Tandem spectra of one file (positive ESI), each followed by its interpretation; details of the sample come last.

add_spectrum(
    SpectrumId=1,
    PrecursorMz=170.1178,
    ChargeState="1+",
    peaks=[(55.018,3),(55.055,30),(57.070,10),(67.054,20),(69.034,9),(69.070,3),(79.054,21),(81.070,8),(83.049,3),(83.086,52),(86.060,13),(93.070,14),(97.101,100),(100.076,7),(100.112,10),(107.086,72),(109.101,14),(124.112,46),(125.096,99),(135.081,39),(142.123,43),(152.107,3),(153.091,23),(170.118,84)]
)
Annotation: The ion is C9H16NO2+. It comes off at 13.2 min. Energy setting: 30.
Peak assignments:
- 170.118: C9H16NO2+ (precursor)
- 153.091: C9H13O2+ (loss of NH3)
- 142.123: C8H16NO+ (loss of CO)
- 135.081: C9H11O+ (loss of H2O + NH3)
- 125.096: C8H13O+ (loss of CH3NO)
- 124.112: C8H14N+ (loss of CH2O2)
- 109.101: C8H13+ (loss of CH3NO2)
- 107.086: C8H11+ (loss of CH5NO2)
- 100.112: C6H14N+ (loss of C3H2O2)
- 100.076: C5H10NO+ (loss of C4H6O)
- 97.101: C7H13+ (loss of C2H3NO2)
- 93.070: C7H9+ (loss of C2H7NO2)
- 86.060: C4H8NO+ (loss of C5H8O)
- 83.086: C6H11+ (loss of C3H5NO2)
- 81.070: C6H9+ (loss of C3H7NO2)
- 79.054: C6H7+ (loss of C3H9NO2)
- 69.034: C4H5O+
- 67.054: C5H7+
- 57.070: C4H9+
- 55.055: C4H7+

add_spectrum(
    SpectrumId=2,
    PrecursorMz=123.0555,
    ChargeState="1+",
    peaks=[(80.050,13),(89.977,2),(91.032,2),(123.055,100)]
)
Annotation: Ion C6H7N2O+, likely [M+H]+ of C6H6N2O; structure open. It comes off at 13.2 min. Energy setting: 30.
Peak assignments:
- 123.055: C6H7N2O+ (precursor)
- 80.050: C5H6N+ (loss of HNCO)
Chance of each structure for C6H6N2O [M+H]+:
- Nicotinamide, NC(=O)c1cccnc1 (0.41)
- Isonicotinamide, NC(=O)c1ccncc1 (0.13)
- 4H-pyrrolo[1,2-e][1,2,5]oxadiazine, C1=NOc2cccn2C1 (0.03)
- not listed (0.43)

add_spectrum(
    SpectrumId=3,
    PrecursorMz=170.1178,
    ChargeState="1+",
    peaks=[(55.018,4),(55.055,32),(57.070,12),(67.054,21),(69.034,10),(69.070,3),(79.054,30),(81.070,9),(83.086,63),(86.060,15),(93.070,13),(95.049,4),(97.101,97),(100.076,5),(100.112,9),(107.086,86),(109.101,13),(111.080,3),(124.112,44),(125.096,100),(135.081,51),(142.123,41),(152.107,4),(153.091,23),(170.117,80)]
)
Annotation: The ion is C9H16NO2+. It comes off at 13.2 min. Energy setting: 30.
Peak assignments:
- 170.117: C9H16NO2+ (precursor)
- 153.091: C9H13O2+ (loss of NH3)
- 142.123: C8H16NO+ (loss of CO)
- 135.081: C9H11O+ (loss of H2O + NH3)
- 125.096: C8H13O+ (loss of CH3NO)
- 124.112: C8H14N+ (loss of CH2O2)
- 109.101: C8H13+ (loss of CH3NO2)
- 107.086: C8H11+ (loss of CH5NO2)
- 100.112: C6H14N+ (loss of C3H2O2)
- 100.076: C5H10NO+ (loss of C4H6O)
- 97.101: C7H13+ (loss of C2H3NO2)
- 93.070: C7H9+ (loss of C2H7NO2)
- 86.060: C4H8NO+ (loss of C5H8O)
- 83.086: C6H11+ (loss of C3H5NO2)
- 81.070: C6H9+ (loss of C3H7NO2)
- 79.054: C6H7+ (loss of C3H9NO2)
- 69.034: C4H5O+
- 67.054: C5H7+
- 57.070: C4H9+
- 55.055: C4H7+

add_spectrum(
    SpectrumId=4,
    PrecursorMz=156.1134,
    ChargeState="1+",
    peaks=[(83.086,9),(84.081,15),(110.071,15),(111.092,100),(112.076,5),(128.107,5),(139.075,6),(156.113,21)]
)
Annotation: The ion is C7H14N3O+. Likely class: Carboxylic acids and derivatives. It comes off at 13.1 min. Energy setting: 30.
Peak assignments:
- 156.113: C7H14N3O+ (precursor)
- 112.076: C6H10NO+ (loss of CH4N2)
- 111.092: C6H11N2+ (loss of CH3NO)
- 110.071: C5H8N3+ (loss of C2H6O)
- 84.081: C5H10N+ (loss of C2H4N2O)
- 83.086: C6H11+ (loss of CH3N3O)

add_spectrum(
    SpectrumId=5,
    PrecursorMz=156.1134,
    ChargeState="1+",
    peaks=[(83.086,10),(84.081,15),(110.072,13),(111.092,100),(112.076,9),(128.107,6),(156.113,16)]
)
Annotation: The ion is C7H14N3O+. Likely class: Carboxylic acids and derivatives. It comes off at 13.2 min. Energy setting: 30.
Peak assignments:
- 156.113: C7H14N3O+ (precursor)
- 112.076: C6H10NO+ (loss of CH4N2)
- 111.092: C6H11N2+ (loss of CH3NO)
- 110.072: C5H8N3+ (loss of C2H6O)
- 84.081: C5H10N+ (loss of C2H4N2O)
- 83.086: C6H11+ (loss of CH3N3O)

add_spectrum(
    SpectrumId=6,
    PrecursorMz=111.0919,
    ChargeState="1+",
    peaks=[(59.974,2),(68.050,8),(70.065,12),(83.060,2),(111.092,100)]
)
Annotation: The ion is C6H11N2+. It comes off at 13.2 min. Energy setting: 30.
Peak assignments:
- 111.092: C6H11N2+ (precursor)
- 83.060: C4H7N2+ (loss of C2H4)
- 70.065: C4H8N+ (loss of C2H3N)
- 68.050: C4H6N+ (loss of C2H5N)

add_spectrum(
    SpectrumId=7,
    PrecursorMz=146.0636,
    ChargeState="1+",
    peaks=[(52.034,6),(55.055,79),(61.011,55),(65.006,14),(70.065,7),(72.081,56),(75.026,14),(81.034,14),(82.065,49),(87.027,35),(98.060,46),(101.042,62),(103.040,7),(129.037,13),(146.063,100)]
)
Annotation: The ion is C6H12NOS+. Likely class: Sulfoxides. It comes off at 13.1 min. Energy setting: 30.
Peak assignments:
- 146.063: C6H12NOS+ (precursor)
- 129.037: C6H9OS+ (loss of NH3)
- 101.042: C5H9S+ (loss of CH3NO)
- 98.060: C5H8NO+ (loss of CH4S)
- 87.027: C4H7S+ (loss of C2H5NO)
- 82.065: C5H8N+ (loss of CH4OS)
- 81.034: C5H5O+ (loss of CH7NS)
- 75.026: C3H7S+ (loss of C3H5NO)
- 72.081: C4H10N+ (loss of C2H2OS)
- 70.065: C4H8N+ (loss of C2H4OS)
- 65.006: CH5OS+ (loss of C5H7N)
- 61.011: C2H5S+ (loss of C4H7NO)
- 55.055: C4H7+ (loss of C2H5NOS)

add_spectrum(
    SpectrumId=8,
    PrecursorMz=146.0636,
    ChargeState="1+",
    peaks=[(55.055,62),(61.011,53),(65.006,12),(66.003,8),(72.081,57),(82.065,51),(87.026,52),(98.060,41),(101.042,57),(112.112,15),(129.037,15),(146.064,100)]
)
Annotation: The ion is C6H12NOS+. Likely class: Sulfoxides. It comes off at 13.2 min. Energy setting: 30.
Peak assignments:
- 146.064: C6H12NOS+ (precursor)
- 129.037: C6H9OS+ (loss of NH3)
- 101.042: C5H9S+ (loss of CH3NO)
- 98.060: C5H8NO+ (loss of CH4S)
- 87.026: C4H7S+ (loss of C2H5NO)
- 82.065: C5H8N+ (loss of CH4OS)
- 72.081: C4H10N+ (loss of C2H2OS)
- 65.006: CH5OS+ (loss of C5H7N)
- 61.011: C2H5S+ (loss of C4H7NO)
- 55.055: C4H7+ (loss of C2H5NOS)

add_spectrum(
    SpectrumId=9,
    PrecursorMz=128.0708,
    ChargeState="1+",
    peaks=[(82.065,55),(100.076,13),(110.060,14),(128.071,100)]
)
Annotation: The ion is C6H10NO2+. It comes off at 13.1 min. Energy setting: 30.
Peak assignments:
- 128.071: C6H10NO2+ (precursor)
- 110.060: C6H8NO+ (loss of H2O)
- 100.076: C5H10NO+ (loss of CO)
- 82.065: C5H8N+ (loss of CH2O2)

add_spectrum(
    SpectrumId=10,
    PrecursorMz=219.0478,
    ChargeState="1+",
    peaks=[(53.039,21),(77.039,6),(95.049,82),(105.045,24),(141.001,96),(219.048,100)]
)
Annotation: C12H10O2S, seen as [M+H]+. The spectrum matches Diphenylsulfone, O=S(=O)(c1ccccc1)c1ccccc1 (MSI level 2). (Benzenoids > Benzene and substituted derivatives). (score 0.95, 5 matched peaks). It comes off at 13.3 min. Energy setting: 30.
Peak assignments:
- 219.048: C12H11O2S+ (precursor)
- 141.001: C6H5O2S+ from *S(=O)(=O)c1ccccc1
- 95.049: C6H7O+
- 77.039: C6H5+ phenyl
- 53.039: C4H5+

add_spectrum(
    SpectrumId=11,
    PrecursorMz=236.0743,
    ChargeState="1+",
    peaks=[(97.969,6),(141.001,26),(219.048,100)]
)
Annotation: The ion is C12H14NO2S+. It comes off at 13.2 min. Energy setting: 30.
Peak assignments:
- 219.048: C12H11O2S+ (loss of NH3)
- 141.001: C6H5O2S+ (loss of C6H9N)
- 97.969: C3NOS+

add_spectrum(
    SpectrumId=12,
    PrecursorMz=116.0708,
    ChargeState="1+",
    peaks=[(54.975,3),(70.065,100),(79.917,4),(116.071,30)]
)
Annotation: The ion is C5H10NO2+. Likely class: Carboxylic acids and derivatives. May be an in-source fragment. It comes off at 13.2 min. Energy setting: 30.
Peak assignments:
- 116.071: C5H10NO2+ (precursor)
- 70.065: C4H8N+ (loss of CH2O2)

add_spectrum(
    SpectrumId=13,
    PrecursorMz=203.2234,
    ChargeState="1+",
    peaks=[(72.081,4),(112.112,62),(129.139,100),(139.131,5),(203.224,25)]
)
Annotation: [M+H]+ of Spermine (C10H26N4); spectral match. NCCCNCCCCNCCCN. Class: Organonitrogen compounds. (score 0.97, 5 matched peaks). It comes off at 13.1 min. Energy setting: 30.
Peak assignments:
- 203.224: C10H27N4+ (precursor)
- 129.139: C7H17N2+ from *CCCCNCCCN
- 72.081: C4H10N+

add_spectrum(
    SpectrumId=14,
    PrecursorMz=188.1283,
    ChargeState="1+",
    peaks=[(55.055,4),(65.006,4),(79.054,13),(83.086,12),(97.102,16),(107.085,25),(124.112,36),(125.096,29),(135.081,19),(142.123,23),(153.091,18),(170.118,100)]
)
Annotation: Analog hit: Azelaic acid | O=C(O)CCCCCCCC(=O)O | [M+H]+ | delta -0.9840 | +HN -O. That gives C9H17NO3 ([M+H]+). The scaffold is a hypothesis. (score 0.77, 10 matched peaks). It comes off at 13.1 min. Energy setting: 30.
Peak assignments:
- 170.118: C9H16NO2+ (loss of H2O)
- 153.091: C9H13O2+ (loss of H2O + NH3)
- 142.123: C8H16NO+ (loss of CH2O2)
- 135.081: C9H11O+ (loss of 2 H2O + NH3)
- 125.096: C8H13O+ (loss of CH5NO2)
- 124.112: C8H14N+ (loss of CH2O2 + H2O)
- 107.085: C8H11+ (loss of CH7NO3)
- 97.102: C7H13+ (loss of C2H5NO3)
- 83.086: C6H11+
- 79.054: C6H7+
- 55.055: C4H7+

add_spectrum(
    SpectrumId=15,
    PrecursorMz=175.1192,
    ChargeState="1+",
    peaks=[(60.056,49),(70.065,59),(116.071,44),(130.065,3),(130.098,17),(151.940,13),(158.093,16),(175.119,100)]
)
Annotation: Putatively Arginine (C6H14N4O2, [M+H]+): NC(N)=NCCCC(N)C(=O)O. Compound class: Organic acids and derivatives > Carboxylic acids and derivatives. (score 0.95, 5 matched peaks). It comes off at 13.2 min. Energy setting: 30.
Peak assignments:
- 175.119: C6H15N4O2+ (precursor)
- 158.093: C6H12N3O2+ (loss of NH3)
- 130.098: C5H12N3O+ (loss of CH3NO)
- 116.071: C5H10NO2+ from *CCCC(N)C(=O)O
- 70.065: C4H8N+

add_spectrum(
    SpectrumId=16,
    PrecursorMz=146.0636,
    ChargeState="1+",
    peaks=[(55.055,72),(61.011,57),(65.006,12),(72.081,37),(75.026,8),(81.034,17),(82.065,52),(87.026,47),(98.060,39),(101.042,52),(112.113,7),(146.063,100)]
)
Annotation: The ion is C6H12NOS+. Likely class: Sulfoxides. It comes off at 13.2 min. Energy setting: 30.
Peak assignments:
- 146.063: C6H12NOS+ (precursor)
- 101.042: C5H9S+ (loss of CH3NO)
- 98.060: C5H8NO+ (loss of CH4S)
- 87.026: C4H7S+ (loss of C2H5NO)
- 82.065: C5H8N+ (loss of CH4OS)
- 81.034: C5H5O+ (loss of CH7NS)
- 75.026: C3H7S+ (loss of C3H5NO)
- 72.081: C4H10N+ (loss of C2H2OS)
- 65.006: CH5OS+ (loss of C5H7N)
- 61.011: C2H5S+ (loss of C4H7NO)
- 55.055: C4H7+ (loss of C2H5NOS)

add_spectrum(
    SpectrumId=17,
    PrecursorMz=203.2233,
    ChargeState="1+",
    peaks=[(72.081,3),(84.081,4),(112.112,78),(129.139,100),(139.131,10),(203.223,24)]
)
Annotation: Spermine, C10H26N4, [M+H]+, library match (level 2). SMILES NCCCNCCCCNCCCN. (Organic nitrogen compounds > Organonitrogen compounds). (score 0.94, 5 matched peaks). It comes off at 13.2 min. Energy setting: 30.
Peak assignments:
- 203.223: C10H27N4+ (precursor)
- 129.139: C7H17N2+ from *CCCCNCCCN
- 84.081: C5H10N+
- 72.081: C4H10N+

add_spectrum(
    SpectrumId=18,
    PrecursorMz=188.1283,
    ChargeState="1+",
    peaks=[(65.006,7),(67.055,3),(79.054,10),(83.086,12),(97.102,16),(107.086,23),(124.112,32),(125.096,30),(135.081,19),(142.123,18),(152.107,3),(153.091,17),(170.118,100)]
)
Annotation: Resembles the [M+H]+ spectrum of Azelaic acid (O=C(O)CCCCCCCC(=O)O, m/z 189.1121); the precursor differs by +HN -O. So [M+H]+ of C9H17NO3. The scaffold is a hypothesis. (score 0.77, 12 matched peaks). It comes off at 13.2 min. Energy setting: 30.
Peak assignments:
- 170.118: C9H16NO2+ (loss of H2O)
- 153.091: C9H13O2+ (loss of H2O + NH3)
- 152.107: C9H14NO+ (loss of 2 H2O)
- 142.123: C8H16NO+ (loss of CH2O2)
- 135.081: C9H11O+ (loss of 2 H2O + NH3)
- 125.096: C8H13O+ (loss of CH5NO2)
- 124.112: C8H14N+ (loss of CH2O2 + H2O)
- 107.086: C8H11+ (loss of CH7NO3)
- 97.102: C7H13+ (loss of C2H5NO3)
- 83.086: C6H11+
- 79.054: C6H7+
- 67.055: C5H7+

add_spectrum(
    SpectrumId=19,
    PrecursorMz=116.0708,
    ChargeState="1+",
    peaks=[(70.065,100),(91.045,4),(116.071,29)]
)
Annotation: The ion is C5H10NO2+. Likely class: Carboxylic acids and derivatives. May be an in-source fragment. It comes off at 13.3 min. Energy setting: 30.
Peak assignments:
- 116.071: C5H10NO2+ (precursor)
- 70.065: C4H8N+ (loss of CH2O2)

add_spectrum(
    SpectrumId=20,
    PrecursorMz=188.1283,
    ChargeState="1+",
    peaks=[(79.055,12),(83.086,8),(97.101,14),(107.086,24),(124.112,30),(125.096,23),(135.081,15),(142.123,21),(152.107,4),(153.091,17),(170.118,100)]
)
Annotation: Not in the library, but it fragments like Azelaic acid (O=C(O)CCCCCCCC(=O)O) offset by -0.9840 = +HN -O. Ion C9H18NO3+, neutral C9H17NO3. The formula is firmer than the structure. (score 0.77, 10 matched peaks). It comes off at 13.3 min. Energy setting: 30.
Peak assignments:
- 170.118: C9H16NO2+ (loss of H2O)
- 153.091: C9H13O2+ (loss of H2O + NH3)
- 152.107: C9H14NO+ (loss of 2 H2O)
- 142.123: C8H16NO+ (loss of CH2O2)
- 135.081: C9H11O+ (loss of 2 H2O + NH3)
- 125.096: C8H13O+ (loss of CH5NO2)
- 124.112: C8H14N+ (loss of CH2O2 + H2O)
- 107.086: C8H11+ (loss of CH7NO3)
- 97.101: C7H13+ (loss of C2H5NO3)
- 83.086: C6H11+
- 79.055: C6H7+

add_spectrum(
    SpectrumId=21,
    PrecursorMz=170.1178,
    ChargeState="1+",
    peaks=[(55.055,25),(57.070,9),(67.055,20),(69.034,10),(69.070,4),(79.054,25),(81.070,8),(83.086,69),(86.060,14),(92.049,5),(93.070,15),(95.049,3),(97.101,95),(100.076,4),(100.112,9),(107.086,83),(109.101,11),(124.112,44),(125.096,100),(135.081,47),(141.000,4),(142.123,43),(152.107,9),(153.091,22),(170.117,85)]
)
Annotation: The ion is C9H16NO2+. It comes off at 13.1 min. Energy setting: 30.
Peak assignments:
- 170.117: C9H16NO2+ (precursor)
- 153.091: C9H13O2+ (loss of NH3)
- 152.107: C9H14NO+ (loss of H2O)
- 142.123: C8H16NO+ (loss of CO)
- 135.081: C9H11O+ (loss of H2O + NH3)
- 125.096: C8H13O+ (loss of CH3NO)
- 124.112: C8H14N+ (loss of CH2O2)
- 109.101: C8H13+ (loss of CH3NO2)
- 107.086: C8H11+ (loss of CH5NO2)
- 100.112: C6H14N+ (loss of C3H2O2)
- 97.101: C7H13+ (loss of C2H3NO2)
- 93.070: C7H9+ (loss of C2H7NO2)
- 92.049: C6H6N+ (loss of C3H10O2)
- 86.060: C4H8NO+ (loss of C5H8O)
- 83.086: C6H11+ (loss of C3H5NO2)
- 81.070: C6H9+ (loss of C3H7NO2)
- 79.054: C6H7+ (loss of C3H9NO2)
- 69.070: C5H9+
- 69.034: C4H5O+
- 67.055: C5H7+
- 57.070: C4H9+
- 55.055: C4H7+

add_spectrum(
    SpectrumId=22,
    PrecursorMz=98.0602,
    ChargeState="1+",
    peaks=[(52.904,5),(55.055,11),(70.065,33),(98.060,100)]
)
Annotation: The ion is C5H8NO+. May be an in-source fragment. It comes off at 13.1 min. Energy setting: 30.
Peak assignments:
- 98.060: C5H8NO+ (precursor)
- 70.065: C4H8N+ (loss of CO)
- 55.055: C4H7+ (loss of HNCO)

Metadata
Organism or sample type: Arabidopsis thaliana
Acquired on: Thermo Q Exactive HF hybrid Orbitrap
Material: plant tissue
Method: HILIC amide, positive mode
Dataset: Arabidopsis Nit1 knockout metabolomics
Accession: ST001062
